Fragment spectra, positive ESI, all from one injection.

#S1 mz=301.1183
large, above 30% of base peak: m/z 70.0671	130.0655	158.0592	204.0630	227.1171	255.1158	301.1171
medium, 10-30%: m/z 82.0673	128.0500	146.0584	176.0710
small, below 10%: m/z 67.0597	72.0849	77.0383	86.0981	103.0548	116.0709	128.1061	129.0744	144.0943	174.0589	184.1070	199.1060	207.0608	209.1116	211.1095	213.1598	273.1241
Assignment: C16H17N2O4+; most likely C16H16N2O4 as [M+H]+. No structure assigned. (p = 0.95). RT 12.1 min.
Annotated peaks: 301.1171 precursor; 227.1171 C14H15N2O+ (C2H2O3 lost); 176.0710 C10H10NO2+ (C6H7NO2 lost); 158.0592 C10H8NO+ (C6H9NO3 lost); 130.0655 C9H8N+ (C7H9NO4 lost); 128.0500 C9H6N+ (C7H11NO4 lost); 103.0548 C8H7+ (C8H10N2O4 lost)

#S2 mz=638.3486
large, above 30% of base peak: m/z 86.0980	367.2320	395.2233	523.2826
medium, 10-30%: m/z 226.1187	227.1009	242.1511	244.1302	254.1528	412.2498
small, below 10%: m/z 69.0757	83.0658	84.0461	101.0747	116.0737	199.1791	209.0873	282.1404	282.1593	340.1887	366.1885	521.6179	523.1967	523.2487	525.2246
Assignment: C29H48N7O9+; most likely C29H47N7O9 as [M+H]+. No structure assigned. Class: Polypeptides. (p = 0.97). RT 12.1 min.
Annotated peaks: 523.2487 C23H35N6O8+ (C6H13NO lost); 282.1404 C8H20N5O6+; 242.1511 C11H20N3O3+; 226.1187 C10H16N3O3+

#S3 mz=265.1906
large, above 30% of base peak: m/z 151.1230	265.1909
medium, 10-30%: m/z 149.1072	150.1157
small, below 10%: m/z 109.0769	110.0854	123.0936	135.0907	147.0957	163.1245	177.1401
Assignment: Ion formula C15H25N2O2+; adduct and structure open. Class: Carboxylic acids and derivatives. (p = 1.00). RT 11.8 min.
Annotated peaks: 265.1909 precursor; 177.1401 C11H17N2+ (C4H8O2 lost); 151.1230 C9H15N2+ (C6H10O2 lost); 149.1072 C9H13N2+ (C6H12O2 lost); 135.0907 C8H11N2+ (C7H14O2 lost); 109.0769 C6H9N2+ (C9H16O2 lost)

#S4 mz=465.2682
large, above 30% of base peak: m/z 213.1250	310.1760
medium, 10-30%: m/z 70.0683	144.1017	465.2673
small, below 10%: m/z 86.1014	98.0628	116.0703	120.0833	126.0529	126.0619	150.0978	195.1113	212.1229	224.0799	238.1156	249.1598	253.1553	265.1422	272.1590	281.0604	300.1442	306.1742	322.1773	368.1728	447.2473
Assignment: C23H37N4O6+; most likely C23H36N4O6 as [M+H]+. No structure assigned. Class: Polypeptides. (p = 0.97). RT 11.6 min.
Annotated peaks: 465.2673 precursor; 310.1760 C15H24N3O4+ (C8H13NO2 lost); 272.1590 C12H22N3O4+ (C11H15NO2 lost); 253.1553 C13H21N2O3+; 213.1250 C10H17N2O3+; 144.1017 C7H14NO2+; 116.0703 C5H10NO2+

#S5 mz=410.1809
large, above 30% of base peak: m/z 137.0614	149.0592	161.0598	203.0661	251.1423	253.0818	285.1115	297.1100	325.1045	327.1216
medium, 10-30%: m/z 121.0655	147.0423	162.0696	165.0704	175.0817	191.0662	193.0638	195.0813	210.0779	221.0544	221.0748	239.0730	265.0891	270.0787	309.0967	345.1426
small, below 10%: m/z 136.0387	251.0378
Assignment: C20H28NO8+; most likely C20H24O8 as [M+NH4]+. No structure assigned. (p = 0.94). RT 11.8 min.
Annotated peaks: 327.1216 C19H19O5+ (CH9NO3 lost); 309.0967 C15H17O7+ (C5H11NO lost); 297.1100 C18H17O4+ (C2H11NO4 lost); 285.1115 C17H17O4+ (C3H11NO4 lost); 251.1423 C18H19O+ (C2H9NO7 lost); 210.0779 C10H12NO4+; 195.0813 C14H11O+; 193.0638 C14H9O+; 165.0704 C13H9+; 161.0598 C10H9O2+; 149.0592 C9H9O2+; 121.0655 C8H9O+

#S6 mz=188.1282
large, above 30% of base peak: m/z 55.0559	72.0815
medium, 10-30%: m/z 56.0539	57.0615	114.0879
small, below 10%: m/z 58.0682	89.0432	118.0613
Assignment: C9H18NO3+; most likely C9H17NO3 as [M+H]+. No structure assigned. Class: Carboxylic acids and derivatives. (p = 0.95). RT 12.0 min.
Candidates for C9H17NO3 [M+H]+, with the chance of each: 3-methyl-2-(2-methylpropanoylamino)butanoic acid, CC(C)C(=O)NC(C(=O)O)C(C)C 0.08; ethyl 2-acetamido-3-methylbutanoate, CCOC(=O)C(NC(C)=O)C(C)C 0.03; something else 0.89
Annotated peaks: 72.0815 C4H10N+ (C5H8O3 lost)

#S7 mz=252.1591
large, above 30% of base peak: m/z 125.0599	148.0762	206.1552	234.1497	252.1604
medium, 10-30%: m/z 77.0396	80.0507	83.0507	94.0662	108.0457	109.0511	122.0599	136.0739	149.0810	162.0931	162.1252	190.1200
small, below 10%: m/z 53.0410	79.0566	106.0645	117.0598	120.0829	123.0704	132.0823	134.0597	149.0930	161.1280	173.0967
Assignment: C14H22NO3+; most likely C14H21NO3 as [M+H]+. No structure assigned. (p = 0.92). RT 12.1 min.
Annotated peaks: 252.1604 precursor; 234.1497 C14H20NO2+ (H2O lost); 206.1552 C13H20NO+ (CH2O2 lost); 173.0967 C12H13O+ (C2H9NO2 lost); 148.0762 C9H10NO+ (C5H12O2 lost); 134.0597 C8H8NO+ (C6H14O2 lost); 125.0599 C7H9O2+ (C7H13NO lost); 122.0599 C7H8NO+ (C7H14O2 lost); 108.0457 C6H6NO+ (C8H16O2 lost); 106.0645 C7H8N+ (C7H14O3 lost); 94.0662 C6H8N+ (C8H14O3 lost); 80.0507 C5H6N+ (C9H16O3 lost); 77.0396 C6H5+ (C8H17NO3 lost)

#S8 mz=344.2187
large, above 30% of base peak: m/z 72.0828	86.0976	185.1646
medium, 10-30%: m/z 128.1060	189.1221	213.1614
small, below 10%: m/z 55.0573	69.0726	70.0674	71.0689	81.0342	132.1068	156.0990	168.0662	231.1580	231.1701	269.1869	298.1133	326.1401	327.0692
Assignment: C16H30N3O5+; most likely C16H29N3O5 as [M+H]+. No structure assigned. (p = 0.97). RT 12.0 min.
Annotated peaks: 231.1701 C11H23N2O3+ (C5H7NO2 lost); 213.1614 C11H21N2O2+ (C5H9NO3 lost); 189.1221 C8H17N2O3+ (C8H13NO2 lost); 185.1646 C10H21N2O+ (C6H9NO4 lost); 128.1060 C7H14NO+; 86.0976 C5H12N+

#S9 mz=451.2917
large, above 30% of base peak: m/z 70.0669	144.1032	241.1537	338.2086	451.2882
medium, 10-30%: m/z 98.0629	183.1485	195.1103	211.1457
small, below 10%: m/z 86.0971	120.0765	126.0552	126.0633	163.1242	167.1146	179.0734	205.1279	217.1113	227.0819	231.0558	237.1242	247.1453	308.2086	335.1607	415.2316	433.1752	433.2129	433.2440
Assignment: C23H39N4O5+; most likely C23H38N4O5 as [M+H]+. No structure assigned. (p = 0.98). RT 11.7 min.
Annotated peaks: 451.2882 precursor; 338.2086 C17H28N3O4+ (C6H11NO lost); 241.1537 C12H21N2O3+; 237.1242 C12H17N2O3+; 227.0819 C13H11N2O2+; 211.1457 C11H19N2O2+; 183.1485 C10H19N2O+; 144.1032 C7H14NO2+; 126.0552 C6H8NO2+; 120.0765 C3H10N3O2+; 86.0971 C5H12N+

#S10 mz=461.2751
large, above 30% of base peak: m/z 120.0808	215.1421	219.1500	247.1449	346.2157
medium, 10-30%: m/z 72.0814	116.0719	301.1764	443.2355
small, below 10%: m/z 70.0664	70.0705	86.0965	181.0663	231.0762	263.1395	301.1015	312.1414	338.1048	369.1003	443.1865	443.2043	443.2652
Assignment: C24H37N4O5+; most likely C24H36N4O5 as [M+H]+. No structure assigned. Class: Polypeptides. (p = 0.95). RT 11.8 min.
Candidates for C24H36N4O5 [M+H]+, with the chance of each: CC(C)C(NC(=O)C(N)Cc1ccccc1)C(=O)NC(C(=O)N1CCCC1C(=O)O)C(C)C (in silico) 0.13; CC(C)C(N)C(=O)NC(Cc1ccccc1)C(=O)NC(C(=O)N1CCCC1C(=O)O)C(C)C (in silico) 0.03; something else 0.84
Annotated peaks: 301.1764 C14H25N2O5+ (C10H12N2 lost); 263.1395 C14H19N2O3+ (C10H18N2O2 lost); 247.1449 C14H19N2O2+; 231.0762 C12H11N2O3+; 219.1500 C13H19N2O+; 181.0663 C13H9O+; 120.0808 C8H10N+; 116.0719 C5H10NO2+; 86.0965 C5H12N+; 72.0814 C4H10N+

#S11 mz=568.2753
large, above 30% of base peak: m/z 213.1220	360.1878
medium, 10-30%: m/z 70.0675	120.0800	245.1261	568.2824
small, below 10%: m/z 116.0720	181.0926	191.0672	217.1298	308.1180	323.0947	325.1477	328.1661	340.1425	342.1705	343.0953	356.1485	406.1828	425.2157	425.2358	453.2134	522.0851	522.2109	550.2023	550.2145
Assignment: C29H38N5O7+; most likely C29H37N5O7 as [M+H]+. No structure assigned. (p = 0.94). RT 12.1 min.
Candidates for C29H37N5O7 [M+H]+, with the chance of each: O=C1CCC(C(=O)N2CCCC2C(=O)NC(Cc2ccccc2)C(=O)N2CCCC2C(=O)N2CCCC2C(=O)O)N1 (in silico) 0.17; something else 0.83
Annotated peaks: 568.2824 precursor; 453.2134 C24H29N4O5+ (C5H9NO2 lost); 360.1878 C14H26N5O6+; 356.1485 C20H22NO5+; 328.1661 C18H22N3O3+; 217.1298 C8H17N4O3+; 181.0926 C4H13N4O4+; 120.0800 C8H10N+; 116.0720 C5H10NO2+

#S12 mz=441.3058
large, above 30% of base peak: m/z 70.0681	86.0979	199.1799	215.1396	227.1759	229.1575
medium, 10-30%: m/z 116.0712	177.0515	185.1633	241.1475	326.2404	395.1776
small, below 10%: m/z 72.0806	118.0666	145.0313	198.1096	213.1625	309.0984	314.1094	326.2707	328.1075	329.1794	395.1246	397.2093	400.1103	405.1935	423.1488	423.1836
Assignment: C22H41N4O5+; most likely C22H40N4O5 as [M+H]+. No structure assigned. (p = 0.95). RT 12.1 min.
Annotated peaks: 326.2707 C19H36NO3+ (C3H5N3O2 lost); 227.1759 C12H23N2O2+; 215.1396 C10H19N2O3+; 213.1625 C16H21+; 199.1799 C11H23N2O+; 198.1096 C5H16N3O5+; 177.0515 C5H9N2O5+; 116.0712 C5H10NO2+; 72.0806 C4H10N+

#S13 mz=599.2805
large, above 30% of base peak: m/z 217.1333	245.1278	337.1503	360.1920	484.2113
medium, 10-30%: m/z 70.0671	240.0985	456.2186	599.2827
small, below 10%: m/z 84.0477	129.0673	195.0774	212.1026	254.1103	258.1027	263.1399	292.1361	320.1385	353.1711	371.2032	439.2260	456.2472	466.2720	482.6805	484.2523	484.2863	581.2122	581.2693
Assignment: C29H39N6O8+; most likely C29H38N6O8 as [M+H]+. No structure assigned. Class: Polypeptides. (p = 0.99). RT 11.7 min.
Candidates for C29H38N6O8 [M+H]+, with the chance of each: NC(=O)CCC(NC(=O)C1CCC(=O)N1)C(=O)N1CCCC1C(=O)NC(Cc1ccccc1)C(=O)N1CCCC1C(=O)O (in silico) 0.18; something else 0.82
Annotated peaks: 599.2827 precursor; 581.2693 C29H37N6O7+ (H2O lost); 466.2720 C27H36N3O4+ (C2H3N3O4 lost); 360.1920 C19H26N3O4+; 337.1503 C15H21N4O5+; 263.1399 C14H19N2O3+; 254.1103 C6H16N5O6+; 245.1278 C14H17N2O2+; 240.0985 C10H14N3O4+; 217.1333 C13H17N2O+; 212.1026 C9H14N3O3+; 195.0774 C9H11N2O3+

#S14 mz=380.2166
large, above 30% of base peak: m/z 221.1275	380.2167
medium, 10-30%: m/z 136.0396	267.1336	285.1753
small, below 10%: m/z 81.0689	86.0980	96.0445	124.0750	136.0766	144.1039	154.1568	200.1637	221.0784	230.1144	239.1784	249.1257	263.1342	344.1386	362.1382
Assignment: Ion formula C19H30N3O5+; adduct and structure open. Class: Carboxylic acids and derivatives. (p = 0.96). RT 11.6 min.
Annotated peaks: 380.2167 precursor; 267.1336 C13H19N2O4+ (C6H11NO lost); 230.1144 C9H16N3O4+ (C10H14O lost); 221.1275 C12H17N2O2+ (C7H13NO3 lost); 136.0396 C7H6NO2+; 96.0445 C5H6NO+

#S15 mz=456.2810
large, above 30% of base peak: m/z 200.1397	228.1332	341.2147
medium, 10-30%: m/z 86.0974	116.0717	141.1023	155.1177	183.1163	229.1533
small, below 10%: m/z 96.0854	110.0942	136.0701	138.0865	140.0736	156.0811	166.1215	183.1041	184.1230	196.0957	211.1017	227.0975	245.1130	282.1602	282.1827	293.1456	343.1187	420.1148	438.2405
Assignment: C21H38N5O6+; most likely C21H37N5O6 as [M+H]+. No structure assigned. (p = 0.96). RT 11.7 min.
Annotated peaks: 228.1332 C10H18N3O3+; 227.0975 C5H15N4O6+; 200.1397 C9H18N3O2+; 183.1163 C14H15+; 156.0811 C11H10N+; 155.1177 C8H15N2O+; 141.1023 C7H13N2O+; 116.0717 C5H10NO2+; 86.0974 C5H12N+

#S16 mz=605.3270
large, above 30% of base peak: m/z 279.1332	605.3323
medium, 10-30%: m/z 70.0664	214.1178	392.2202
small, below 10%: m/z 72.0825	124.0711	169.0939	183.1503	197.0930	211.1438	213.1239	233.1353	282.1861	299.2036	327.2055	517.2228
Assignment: C29H45N6O8+; most likely C29H44N6O8 as [M+H]+. No structure assigned. Class: Polypeptides. (p = 0.98). RT 11.9 min.
Annotated peaks: 605.3323 precursor; 214.1178 C9H16N3O3+; 197.0930 C9H13N2O3+; 183.1503 C10H19N2O+; 70.0664 C4H8N+

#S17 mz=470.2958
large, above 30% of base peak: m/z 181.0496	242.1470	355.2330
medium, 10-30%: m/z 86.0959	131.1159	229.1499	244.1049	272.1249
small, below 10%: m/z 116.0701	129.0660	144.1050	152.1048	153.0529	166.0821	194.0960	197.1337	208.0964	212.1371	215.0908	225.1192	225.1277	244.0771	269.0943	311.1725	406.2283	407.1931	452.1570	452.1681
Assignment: C22H40N5O6+; most likely C22H39N5O6 as [M+H]+. No structure assigned. (p = 0.95). RT 12.1 min.
Candidates for C22H39N5O6 [M+H]+, with the chance of each: CC(C)CC(N)C(=O)NC(CCC(N)=O)C(=O)NC(CC(C)C)C(=O)N1CCCC1C(=O)O (in silico) 0.06; CCC(C)C(NC(=O)C(CCC(N)=O)NC(=O)C(N)CC(C)C)C(=O)N1CCCC1C(=O)O (in silico) 0.04; something else 0.90
Annotated peaks: 355.2330 C17H31N4O4+ (C5H9NO2 lost); 272.1249 C11H18N3O5+ (C11H22N2O lost); 244.1049 C8H14N5O4+; 242.1470 C6H20N5O5+; 225.1277 C16H17O+; 225.1192 C6H17N4O5+; 208.0964 C11H14NO3+; 194.0960 C14H12N+; 116.0701 C5H10NO2+; 86.0959 C5H12N+

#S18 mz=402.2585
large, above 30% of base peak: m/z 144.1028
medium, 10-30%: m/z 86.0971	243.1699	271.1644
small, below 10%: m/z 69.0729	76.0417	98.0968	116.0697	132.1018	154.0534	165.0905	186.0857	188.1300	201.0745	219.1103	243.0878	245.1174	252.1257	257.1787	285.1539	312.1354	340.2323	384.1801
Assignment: C19H36N3O6+; most likely C19H35N3O6 as [M+H]+. No structure assigned. Class: Carboxylic acids and derivatives. (p = 0.94). RT 11.9 min.
Annotated peaks: 271.1644 C13H23N2O4+ (C6H13NO2 lost); 243.1699 C12H23N2O3+ (C7H13NO3 lost); 165.0905 C10H13O2+; 144.1028 C7H14NO2+; 132.1018 C6H14NO2+; 116.0697 C5H10NO2+; 98.0968 C6H12N+; 86.0971 C5H12N+

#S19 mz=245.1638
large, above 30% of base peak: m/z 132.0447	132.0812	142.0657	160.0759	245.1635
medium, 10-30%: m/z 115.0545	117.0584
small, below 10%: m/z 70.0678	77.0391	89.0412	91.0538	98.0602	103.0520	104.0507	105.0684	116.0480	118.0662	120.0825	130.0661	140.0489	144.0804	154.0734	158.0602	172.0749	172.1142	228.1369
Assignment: C15H21N2O+; most likely C15H20N2O as [M+H]+. No structure assigned. (p = 0.99). RT 11.6 min.
Candidates for C15H20N2O [M+H]+, with the chance of each: 2'-(2-methylpropyl)spiro[1H-indole-3,3'-pyrrolidine]-2-one, CC(C)CC1NCCC12C(=O)Nc1ccccc12 (in silico) 0.08; 2'-tert-butylspiro[1H-indole-3,3'-pyrrolidine]-2-one, CC(C)(C)C1NCCC12C(=O)Nc1ccccc12 0.06; something else 0.86
Annotated peaks: 245.1635 precursor; 160.0759 C10H10NO+ (C5H11N lost); 142.0657 C10H8N+ (C5H13NO lost); 132.0812 C9H10N+ (C6H11NO lost); 132.0447 C8H6NO+ (C7H15N lost); 130.0661 C9H8N+ (C6H13NO lost); 118.0662 C8H8N+ (C7H13NO lost); 115.0545 C9H7+ (C6H14N2O lost); 104.0507 C7H6N+ (C8H15NO lost); 91.0538 C7H7+ (C8H14N2O lost); 77.0391 C6H5+ (C9H16N2O lost)

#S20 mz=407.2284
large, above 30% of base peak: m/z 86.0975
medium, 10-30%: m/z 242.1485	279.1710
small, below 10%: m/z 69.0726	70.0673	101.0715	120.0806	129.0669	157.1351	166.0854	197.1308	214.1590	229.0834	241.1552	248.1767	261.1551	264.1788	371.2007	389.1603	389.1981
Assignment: C20H31N4O5+; most likely C20H30N4O5 as [M+H]+. No structure assigned. Class: Polypeptides. (p = 0.95). RT 12.0 min.
Candidates for C20H30N4O5 [M+H]+, with the chance of each: CC(C)CC(NC(=O)C(C)NC(=O)CN)C(=O)NC(Cc1ccccc1)C(=O)O (in silico) 0.20; something else 0.80
Annotated peaks: 279.1710 C15H23N2O3+ (C5H8N2O2 lost); 242.1485 C11H20N3O3+ (C9H11NO2 lost); 214.1590 C15H20N+ (C5H11N3O5 lost); 166.0854 C9H12NO2+; 129.0669 C5H9N2O2+; 120.0806 C8H10N+; 101.0715 C4H9N2O+; 86.0975 C5H12N+

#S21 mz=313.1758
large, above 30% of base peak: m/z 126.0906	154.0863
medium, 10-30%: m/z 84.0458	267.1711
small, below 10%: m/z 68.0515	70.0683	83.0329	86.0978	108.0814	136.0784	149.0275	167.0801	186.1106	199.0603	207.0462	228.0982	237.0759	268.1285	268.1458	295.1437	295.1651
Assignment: C15H25N2O5+; most likely C15H24N2O5 as [M+H]+. No structure assigned. Class: Carboxylic acids and derivatives. (p = 0.95). RT 12.0 min.
Annotated peaks: 267.1711 C14H23N2O3+ (CH2O2 lost); 199.0603 C9H11O5+ (C6H14N2 lost); 154.0863 C8H12NO2+ (C7H13NO3 lost); 126.0906 C7H12NO+ (C8H13NO4 lost); 108.0814 C7H10N+

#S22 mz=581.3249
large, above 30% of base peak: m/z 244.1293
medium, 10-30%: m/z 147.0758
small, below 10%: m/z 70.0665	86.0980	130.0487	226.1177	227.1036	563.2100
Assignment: C27H45N6O8+; most likely C27H44N6O8 as [M+H]+. No structure assigned. Class: Polypeptides. (p = 0.98). RT 12.2 min.
Annotated peaks: 244.1293 C10H18N3O4+; 147.0758 C5H11N2O3+; 70.0665 C4H8N+

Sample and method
Source given for the study: vinegar
MS platform: Agilent 5977B,  TripleTOF5600
Sample: material: commercial vinegar
Title: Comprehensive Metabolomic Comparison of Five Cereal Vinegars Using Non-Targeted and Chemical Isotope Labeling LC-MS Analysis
